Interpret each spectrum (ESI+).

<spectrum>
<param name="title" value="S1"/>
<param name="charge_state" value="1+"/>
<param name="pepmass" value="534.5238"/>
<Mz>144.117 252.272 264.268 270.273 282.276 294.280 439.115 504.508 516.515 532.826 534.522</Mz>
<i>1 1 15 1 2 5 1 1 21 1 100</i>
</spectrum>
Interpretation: Fragments are those of a ceramide. Mass fits Cer 18:1;O2/17:0, C35H69NO3, as [M+H-H2O]+. RT 8.6 min.
Peak formulas, by exact mass: 534.522: C35H68NO2+ precursor | 516.515: C35H66NO+ (H2O lost) | 294.280: C19H36NO+ | 264.268: C18H34N+

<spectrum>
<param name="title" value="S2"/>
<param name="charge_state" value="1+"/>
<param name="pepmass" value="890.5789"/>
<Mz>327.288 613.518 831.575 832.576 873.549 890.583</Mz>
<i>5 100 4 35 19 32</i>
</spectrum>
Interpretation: Composition C46H85NO13P+; not identified further. Likely class: Glycerophospholipids. (p = 0.98). RT 5.7 min.
Peak formulas, by exact mass: 890.583: C46H85NO13P+ precursor | 873.549: C46H82O13P+ (NH3 lost) | 613.518: C40H69O4+ | 327.288: C20H39O3+

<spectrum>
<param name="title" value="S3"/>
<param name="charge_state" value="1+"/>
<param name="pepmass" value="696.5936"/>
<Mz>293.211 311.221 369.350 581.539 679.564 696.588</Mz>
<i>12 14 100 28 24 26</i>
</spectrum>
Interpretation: Composition C45H78NO4+; not identified further. Likely class: Steroids and steroid derivatives. (p = 0.99). RT 8.7 min.
Peak formulas, by exact mass: 696.588: C45H78NO4+ precursor | 679.564: C45H75O4+ (NH3 lost) | 369.350: C27H45+ | 311.221: C18H31O4+ | 293.211: C18H29O3+

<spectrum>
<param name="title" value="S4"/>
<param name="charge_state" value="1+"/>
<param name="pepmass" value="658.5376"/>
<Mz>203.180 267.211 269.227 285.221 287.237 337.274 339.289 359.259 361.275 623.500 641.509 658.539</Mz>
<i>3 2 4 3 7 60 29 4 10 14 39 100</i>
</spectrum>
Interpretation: [M+NH4]+ of DG 38:6, C41H68O5 (rule-based lipid annotation). RT 7.3 min.
Peak formulas, by exact mass: 658.539: C41H72NO5+ precursor | 623.500: C41H67O4+ (H2O + NH3 lost) | 361.275: C23H37O3+ | 359.259: C23H35O3+ | 339.289: C21H39O3+ | 337.274: C21H37O3+ | 287.237: C20H31O+ | 285.221: C20H29O+ | 269.227: C20H29+ | 203.180: C15H23+

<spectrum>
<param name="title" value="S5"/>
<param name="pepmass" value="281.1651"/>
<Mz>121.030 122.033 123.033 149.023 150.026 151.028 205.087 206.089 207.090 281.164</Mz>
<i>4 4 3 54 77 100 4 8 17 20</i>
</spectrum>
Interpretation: Unassigned. RT 7.9 min.

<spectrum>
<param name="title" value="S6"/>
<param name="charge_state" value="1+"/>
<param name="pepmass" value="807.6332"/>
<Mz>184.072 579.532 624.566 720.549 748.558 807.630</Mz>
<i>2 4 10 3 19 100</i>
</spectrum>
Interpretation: Lipid SM 40:2;O2 (C45H89N2O6P, [M+Na]+); chains and positions are not fixed. (p = 0.98). RT 7.3 min.
Peak formulas, by exact mass: 807.630: C45H89N2NaO6P+ precursor | 748.558: C42H80NNaO6P+ (C3H9N lost)

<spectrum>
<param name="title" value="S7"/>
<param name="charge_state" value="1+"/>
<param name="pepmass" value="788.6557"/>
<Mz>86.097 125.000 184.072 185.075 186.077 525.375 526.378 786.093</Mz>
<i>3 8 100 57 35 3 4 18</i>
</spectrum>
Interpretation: Lipid: PC O-37:1 (C45H90NO7P, [M+H]+). RT 6.9 min.
Peak formulas, by exact mass: 186.077: C8H12NO4+ | 184.072: C5H15NO4P+ | 125.000: C2H6O4P+

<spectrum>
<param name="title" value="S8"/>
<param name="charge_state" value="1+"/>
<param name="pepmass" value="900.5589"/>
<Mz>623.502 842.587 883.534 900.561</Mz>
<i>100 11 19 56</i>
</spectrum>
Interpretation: C47H83NO13P+; most likely C47H79O13P as [M+NH4]+. No structure assigned. Likely class: Glycerophospholipids. (p = 0.98). RT 5.3 min.
Peak formulas, by exact mass: 900.561: C47H83NO13P+ precursor | 883.534: C47H80O13P+ (NH3 lost)

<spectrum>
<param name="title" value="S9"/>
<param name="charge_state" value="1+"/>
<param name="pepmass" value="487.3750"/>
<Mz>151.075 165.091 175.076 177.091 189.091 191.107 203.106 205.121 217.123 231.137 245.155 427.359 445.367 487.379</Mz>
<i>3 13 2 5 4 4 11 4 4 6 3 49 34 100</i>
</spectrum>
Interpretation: Composition C31H51O4+; not identified further. Likely class: Prenol lipids. (p = 1.00). RT 4.9 min.
Peak formulas, by exact mass: 487.379: C31H51O4+ precursor | 445.367: C29H49O3+ (C2H2O lost) | 427.359: C29H47O2+ (C2H4O2 lost) | 245.155: C16H21O2+ | 231.137: C15H19O2+ | 217.123: C14H17O2+ | 205.121: C13H17O2+ | 203.106: C13H15O2+ | 191.107: C12H15O2+ | 189.091: C12H13O2+ | 177.091: C11H13O2+ | 175.076: C11H11O2+ | 165.091: C10H13O2+ | 151.075: C9H11O2+

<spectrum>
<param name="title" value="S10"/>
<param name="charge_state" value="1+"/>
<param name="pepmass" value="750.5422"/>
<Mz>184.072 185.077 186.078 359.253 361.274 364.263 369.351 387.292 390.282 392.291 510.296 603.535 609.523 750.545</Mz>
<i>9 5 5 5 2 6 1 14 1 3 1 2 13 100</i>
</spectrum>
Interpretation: Composition C43H77NO7P+; not identified further. Likely class: Glycerophospholipids. (p = 1.00). RT 7.0 min.
Peak formulas, by exact mass: 750.545: C43H77NO7P+ precursor | 603.535: C39H71O4+ | 510.296: C27H45NO6P+ | 392.291: C20H43NO4P+ | 390.282: C27H36NO+ | 369.351: C27H45+ | 361.274: C23H37O3+ | 184.072: C5H15NO4P+

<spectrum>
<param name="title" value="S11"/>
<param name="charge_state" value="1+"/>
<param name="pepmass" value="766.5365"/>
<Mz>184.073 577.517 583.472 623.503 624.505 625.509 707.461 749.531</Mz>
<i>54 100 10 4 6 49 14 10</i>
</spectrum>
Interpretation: Best ion formula, uncertain: C41H78NNaO8P+. RT 6.0 min.
Peak formulas, by exact mass: 749.531: C41H77NNaO7P+• | 707.461: C38H69NaO8P+ (C3H9N lost) | 624.505: C35H72NNaO4P+

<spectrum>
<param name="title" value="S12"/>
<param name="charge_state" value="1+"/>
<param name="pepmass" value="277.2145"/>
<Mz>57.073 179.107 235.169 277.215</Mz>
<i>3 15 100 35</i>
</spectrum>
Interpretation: C18H29O2+; most likely C18H28O2 as [M+H]+. No structure assigned. (p = 0.97). RT 5.7 min.
Peak formulas, by exact mass: 277.215: C18H29O2+ precursor | 235.169: C15H23O2+ (C3H6 lost) | 179.107: C11H15O2+ (C7H14 lost)

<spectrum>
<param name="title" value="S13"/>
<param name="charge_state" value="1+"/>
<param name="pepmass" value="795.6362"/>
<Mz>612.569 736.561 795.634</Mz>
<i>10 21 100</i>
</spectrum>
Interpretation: C44H89N2NaO6P+; most likely C44H89N2O6P as [M+Na]+. No structure assigned. Likely class: Sphingolipids. (p = 0.95). RT 7.5 min.
Peak formulas, by exact mass: 795.634: C44H89N2NaO6P+ precursor | 736.561: C41H80NNaO6P+ (C3H9N lost)

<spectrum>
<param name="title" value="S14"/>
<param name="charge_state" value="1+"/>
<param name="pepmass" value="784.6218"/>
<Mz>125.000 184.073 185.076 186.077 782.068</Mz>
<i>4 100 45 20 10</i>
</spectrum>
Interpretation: Composition C45H87NO7P+; not identified further. Likely class: Glycerophospholipids. (p = 0.97). RT 6.3 min.
Peak formulas, by exact mass: 184.073: C5H15NO4P+ | 125.000: C2H6O4P+

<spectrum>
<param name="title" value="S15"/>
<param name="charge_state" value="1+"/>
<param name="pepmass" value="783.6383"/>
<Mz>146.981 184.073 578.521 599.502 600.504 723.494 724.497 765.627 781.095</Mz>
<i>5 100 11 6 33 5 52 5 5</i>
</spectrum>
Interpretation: C45H88N2O6P+; most likely C45H87N2O6P as [M+H]+. No structure assigned. (p = 0.98). RT 6.7 min.
Peak formulas, by exact mass: 765.627: C45H86N2O5P+ (H2O lost) | 184.073: C5H15NO4P+

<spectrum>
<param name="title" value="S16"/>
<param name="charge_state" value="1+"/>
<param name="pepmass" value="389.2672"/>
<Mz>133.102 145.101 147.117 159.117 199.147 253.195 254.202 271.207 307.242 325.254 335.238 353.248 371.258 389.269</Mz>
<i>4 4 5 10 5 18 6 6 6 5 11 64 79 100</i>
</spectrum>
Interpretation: Composition C24H37O4+; not identified further. Likely class: Steroids and steroid derivatives. (p = 1.00). RT 4.9 min.
Peak formulas, by exact mass: 389.269: C24H37O4+ precursor | 371.258: C24H35O3+ (H2O lost) | 353.248: C24H33O2+ (2 H2O lost) | 335.238: C24H31O+ (3 H2O lost) | 325.254: C23H33O+ (CH2O2 + H2O lost) | 307.242: C23H31+ (CH6O4 lost) | 271.207: C19H27O+ | 253.195: C19H25+ | 199.147: C15H19+ | 159.117: C12H15+ | 147.117: C11H15+ | 145.101: C11H13+ | 133.102: C10H13+

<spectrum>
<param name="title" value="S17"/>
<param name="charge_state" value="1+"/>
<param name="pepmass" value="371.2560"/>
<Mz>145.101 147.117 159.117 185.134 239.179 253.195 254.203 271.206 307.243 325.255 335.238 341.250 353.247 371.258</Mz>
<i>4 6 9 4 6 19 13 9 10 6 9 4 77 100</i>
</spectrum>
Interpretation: Composition C24H35O3+; not identified further. Likely class: Steroids and steroid derivatives. (p = 1.00) Co-elutes with S16, which gives this ion as a fragment: possibly formed in the source. RT 4.9 min.
Peak formulas, by exact mass: 371.258: C24H35O3+ precursor | 353.247: C24H33O2+ (H2O lost) | 335.238: C24H31O+ (2 H2O lost) | 307.243: C23H31+ (CH2O2 + H2O lost) | 271.206: C19H27O+ | 254.203: C19H26+• | 253.195: C19H25+ | 239.179: C18H23+ | 185.134: C14H17+ | 159.117: C12H15+ | 147.117: C11H15+ | 145.101: C11H13+

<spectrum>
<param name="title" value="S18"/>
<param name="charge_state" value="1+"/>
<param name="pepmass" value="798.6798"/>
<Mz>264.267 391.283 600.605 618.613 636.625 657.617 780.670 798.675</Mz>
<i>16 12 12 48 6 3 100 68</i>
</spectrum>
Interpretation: C47H92NO8+ fits the precursor and fragments; [M+H]+ of C47H91NO8. Structure not assigned. RT 8.2 min.
Peak formulas, by exact mass: 798.675: C47H92NO8+ precursor | 780.670: C47H90NO7+ (H2O lost) | 636.625: C41H82NO3+ | 618.613: C45H78+• | 600.605: C41H78NO+ | 391.283: C24H39O4+ | 264.267: C18H34N+

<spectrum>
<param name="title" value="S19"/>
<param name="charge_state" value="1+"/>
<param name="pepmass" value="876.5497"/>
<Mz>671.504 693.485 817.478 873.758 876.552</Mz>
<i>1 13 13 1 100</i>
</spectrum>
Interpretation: C50H80NNaO8P+; most likely C50H80NO8P as [M+Na]+. No structure assigned. Likely class: Glycerophospholipids. (p = 0.91). RT 5.7 min.
Peak formulas, by exact mass: 876.552: C50H80NNaO8P+ precursor | 817.478: C47H71NaO8P+ (C3H9N lost)

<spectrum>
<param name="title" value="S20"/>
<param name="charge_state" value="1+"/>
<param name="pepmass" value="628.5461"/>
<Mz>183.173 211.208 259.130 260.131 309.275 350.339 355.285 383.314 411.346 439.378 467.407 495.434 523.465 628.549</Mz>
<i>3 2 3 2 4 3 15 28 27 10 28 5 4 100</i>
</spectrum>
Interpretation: Best ion formula, uncertain: C37H74NO6+. RT 8.4 min.
Peak formulas, by exact mass: 628.549: C37H74NO6+ precursor | 467.407: C29H55O4+ | 439.378: C27H51O4+ | 411.346: C25H47O4+ | 383.314: C23H43O4+ | 355.285: C21H39O4+ | 350.339: C23H44NO+ | 183.173: C12H23O+

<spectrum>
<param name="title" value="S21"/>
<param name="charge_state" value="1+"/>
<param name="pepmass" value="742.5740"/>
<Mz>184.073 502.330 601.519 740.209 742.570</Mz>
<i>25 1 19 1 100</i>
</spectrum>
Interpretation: Lipid: PC O-34:3 (C42H80NO7P, [M+H]+). RT 6.6 min.
Peak formulas, by exact mass: 742.570: C42H81NO7P+ precursor | 601.519: C39H69O4+ | 502.330: C26H49NO6P+ | 184.073: C5H15NO4P+

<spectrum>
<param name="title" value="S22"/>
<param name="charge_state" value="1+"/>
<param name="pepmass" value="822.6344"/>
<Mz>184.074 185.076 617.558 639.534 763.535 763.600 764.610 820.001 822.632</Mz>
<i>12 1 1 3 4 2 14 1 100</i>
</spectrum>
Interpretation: Lipid: PC O-40:5 (C48H88NO7P, [M+H]+). RT 7.2 min.
Peak formulas, by exact mass: 822.632: C48H89NO7P+ precursor | 764.610: C46H85O6P+• | 763.600: C46H84O6P+ (C2H5NO lost) | 184.074: C5H15NO4P+

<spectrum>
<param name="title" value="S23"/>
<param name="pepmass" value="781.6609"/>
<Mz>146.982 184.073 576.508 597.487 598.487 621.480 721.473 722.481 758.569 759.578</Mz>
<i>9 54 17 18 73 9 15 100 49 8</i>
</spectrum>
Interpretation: Unknown. RT 6.3 min.

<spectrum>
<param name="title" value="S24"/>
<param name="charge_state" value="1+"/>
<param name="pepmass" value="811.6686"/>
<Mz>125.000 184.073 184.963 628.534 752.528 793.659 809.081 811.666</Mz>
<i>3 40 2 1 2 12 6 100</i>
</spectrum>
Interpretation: SM 42:3;O2, C47H91N2O6P, [M+H]+; sphingomyelin by its class-specific fragments. RT 7.3 min.
Peak formulas, by exact mass: 811.666: C47H92N2O6P+ precursor | 793.659: C47H90N2O5P+ (H2O lost) | 184.073: C5H15NO4P+ | 125.000: C2H6O4P+

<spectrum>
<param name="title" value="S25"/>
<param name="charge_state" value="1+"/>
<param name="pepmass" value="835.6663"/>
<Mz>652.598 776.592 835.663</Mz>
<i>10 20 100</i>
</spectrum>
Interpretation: Lipid SM 42:2;O2 (C47H93N2O6P, [M+Na]+); chains and positions are not fixed. (p = 0.99). RT 7.7 min.
Peak formulas, by exact mass: 835.663: C47H93N2NaO6P+ precursor | 776.592: C44H84NNaO6P+ (C3H9N lost)

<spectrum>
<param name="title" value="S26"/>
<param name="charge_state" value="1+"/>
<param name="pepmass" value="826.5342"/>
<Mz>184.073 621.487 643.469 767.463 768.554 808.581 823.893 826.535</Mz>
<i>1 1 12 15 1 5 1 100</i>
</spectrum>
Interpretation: C46H78NNaO8P+; most likely C46H78NO8P as [M+Na]+. No structure assigned. Likely class: Glycerophospholipids. (p = 0.99). RT 5.6 min.
Peak formulas, by exact mass: 826.535: C46H78NNaO8P+ precursor | 767.463: C43H69NaO8P+ (C3H9N lost)

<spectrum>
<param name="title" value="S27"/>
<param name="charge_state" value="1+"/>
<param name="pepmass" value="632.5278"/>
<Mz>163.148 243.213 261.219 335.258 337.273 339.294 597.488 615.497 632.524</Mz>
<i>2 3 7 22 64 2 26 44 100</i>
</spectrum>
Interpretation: Head-group and chain ions give diacylglycerol: DG 18:2_18:3, C39H66O5, [M+NH4]+. RT 7.0 min.
Peak formulas, by exact mass: 632.524: C39H70NO5+ precursor | 615.497: C39H67O5+ (NH3 lost) | 597.488: C39H65O4+ (H2O + NH3 lost) | 337.273: C21H37O3+ | 335.258: C21H35O3+ | 243.213: C18H27+

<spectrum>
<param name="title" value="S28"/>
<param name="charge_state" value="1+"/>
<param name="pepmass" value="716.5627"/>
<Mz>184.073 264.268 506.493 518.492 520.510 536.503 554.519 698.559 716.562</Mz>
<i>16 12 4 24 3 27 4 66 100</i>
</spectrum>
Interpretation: C40H78NO9+; most likely C40H77NO9 as [M+H]+. No structure assigned. Likely class: Sphingolipids. (p = 0.99). RT 6.0 min.
Peak formulas, by exact mass: 716.562: C40H78NO9+ precursor | 698.559: C40H76NO8+ (H2O lost) | 536.503: C34H66NO3+ | 520.510: C34H66NO2+ | 518.492: C34H64NO2+ | 506.493: C33H64NO2+ | 264.268: C18H34N+ | 184.073: C9H12O4+•

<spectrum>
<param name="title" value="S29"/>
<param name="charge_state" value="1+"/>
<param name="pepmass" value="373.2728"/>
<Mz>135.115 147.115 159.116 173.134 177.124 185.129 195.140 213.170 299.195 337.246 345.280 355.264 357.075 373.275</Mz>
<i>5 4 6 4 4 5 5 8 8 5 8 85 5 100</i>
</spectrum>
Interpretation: Composition C24H37O3+; not identified further. (p = 1.00). RT 5.2 min.
Peak formulas, by exact mass: 373.275: C24H37O3+ precursor | 355.264: C24H35O2+ (H2O lost) | 345.280: C23H37O2+ (CO lost) | 173.134: C13H17+ | 159.116: C12H15+

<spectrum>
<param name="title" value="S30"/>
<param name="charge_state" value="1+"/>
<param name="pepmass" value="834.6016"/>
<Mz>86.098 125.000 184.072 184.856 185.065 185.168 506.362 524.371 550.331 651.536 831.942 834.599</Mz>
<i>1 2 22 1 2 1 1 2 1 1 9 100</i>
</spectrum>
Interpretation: Fragments are those of a phosphatidylcholine. Mass fits PC 40:6, C48H84NO8P, as [M+H]+. RT 6.7 min.
Peak formulas, by exact mass: 834.599: C48H85NO8P+ precursor | 550.331: C30H49NO6P+ | 184.072: C5H15NO4P+ | 125.000: C2H6O4P+ | 86.098: C5H12N+

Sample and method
Organism: Mus musculus
Study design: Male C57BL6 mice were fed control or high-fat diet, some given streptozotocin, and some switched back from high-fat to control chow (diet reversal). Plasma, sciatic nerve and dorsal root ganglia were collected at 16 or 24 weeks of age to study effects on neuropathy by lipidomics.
Treatment: high-fat diet plus streptozotocin
Strain: C57BL/6
Time: 16 weeks of age
Material: plasma
Title: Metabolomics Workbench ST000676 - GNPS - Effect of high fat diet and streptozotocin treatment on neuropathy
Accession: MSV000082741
